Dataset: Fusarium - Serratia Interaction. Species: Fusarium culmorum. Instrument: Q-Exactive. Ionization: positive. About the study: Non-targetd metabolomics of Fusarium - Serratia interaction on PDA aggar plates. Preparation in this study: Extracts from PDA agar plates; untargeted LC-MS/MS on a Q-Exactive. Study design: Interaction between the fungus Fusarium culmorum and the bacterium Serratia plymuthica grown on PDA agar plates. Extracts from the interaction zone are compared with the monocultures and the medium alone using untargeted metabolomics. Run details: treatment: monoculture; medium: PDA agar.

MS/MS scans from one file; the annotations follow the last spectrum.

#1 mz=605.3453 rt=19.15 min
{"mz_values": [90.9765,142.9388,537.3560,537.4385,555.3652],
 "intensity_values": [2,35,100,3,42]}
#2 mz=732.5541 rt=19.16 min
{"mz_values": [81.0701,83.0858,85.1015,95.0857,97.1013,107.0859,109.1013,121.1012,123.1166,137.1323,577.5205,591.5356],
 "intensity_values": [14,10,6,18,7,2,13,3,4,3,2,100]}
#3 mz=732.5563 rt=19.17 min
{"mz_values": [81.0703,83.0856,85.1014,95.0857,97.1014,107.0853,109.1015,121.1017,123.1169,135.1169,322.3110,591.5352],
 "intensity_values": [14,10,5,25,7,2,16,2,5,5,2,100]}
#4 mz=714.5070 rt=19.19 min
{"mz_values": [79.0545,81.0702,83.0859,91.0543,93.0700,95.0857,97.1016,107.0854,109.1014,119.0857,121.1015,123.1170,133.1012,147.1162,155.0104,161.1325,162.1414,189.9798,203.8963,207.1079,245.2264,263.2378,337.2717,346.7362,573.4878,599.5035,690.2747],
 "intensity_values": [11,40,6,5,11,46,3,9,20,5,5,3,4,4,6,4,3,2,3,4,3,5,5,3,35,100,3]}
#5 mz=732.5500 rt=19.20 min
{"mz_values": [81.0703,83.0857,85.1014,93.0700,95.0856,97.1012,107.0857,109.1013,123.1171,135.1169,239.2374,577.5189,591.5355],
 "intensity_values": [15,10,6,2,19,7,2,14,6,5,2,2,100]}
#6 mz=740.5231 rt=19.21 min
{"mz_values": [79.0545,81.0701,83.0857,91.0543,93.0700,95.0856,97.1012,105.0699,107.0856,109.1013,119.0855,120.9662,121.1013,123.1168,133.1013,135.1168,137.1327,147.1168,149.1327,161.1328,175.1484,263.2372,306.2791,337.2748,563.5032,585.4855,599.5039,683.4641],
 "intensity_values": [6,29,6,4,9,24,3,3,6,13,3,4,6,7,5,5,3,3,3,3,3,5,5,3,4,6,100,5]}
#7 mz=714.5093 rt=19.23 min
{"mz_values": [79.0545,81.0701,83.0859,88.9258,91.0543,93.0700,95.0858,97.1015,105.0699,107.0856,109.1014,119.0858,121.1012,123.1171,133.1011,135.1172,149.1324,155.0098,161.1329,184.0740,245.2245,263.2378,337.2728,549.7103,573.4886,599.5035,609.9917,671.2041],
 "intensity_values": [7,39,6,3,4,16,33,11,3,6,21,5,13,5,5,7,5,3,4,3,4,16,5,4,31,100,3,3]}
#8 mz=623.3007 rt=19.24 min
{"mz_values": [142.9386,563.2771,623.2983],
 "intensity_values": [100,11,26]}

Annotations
1 (605.3453): Unassigned.
2 (732.5541): [M+H]+ of PE 35:1, C40H78NO8P (rule-based lipid annotation).
3 (732.5563): Fragments are those of a phosphatidylethanolamine. Mass fits PE 35:1, C40H78NO8P, as [M+H]+.
4 (714.5070): [M+H]+ of PE 34:3, C39H72NO8P (rule-based lipid annotation).
5 (732.5500): The ion is C40H79NO8P+. Likely class: Glycerophospholipids.
6 (740.5231): PE 36:4, C41H74NO8P, [M+H]+; phosphatidylethanolamine by its class-specific fragments.
7 (714.5093): phosphatidylethanolamine; PE 34:3; C39H72NO8P; [M+H]+.
8 (623.3007): Unknown.
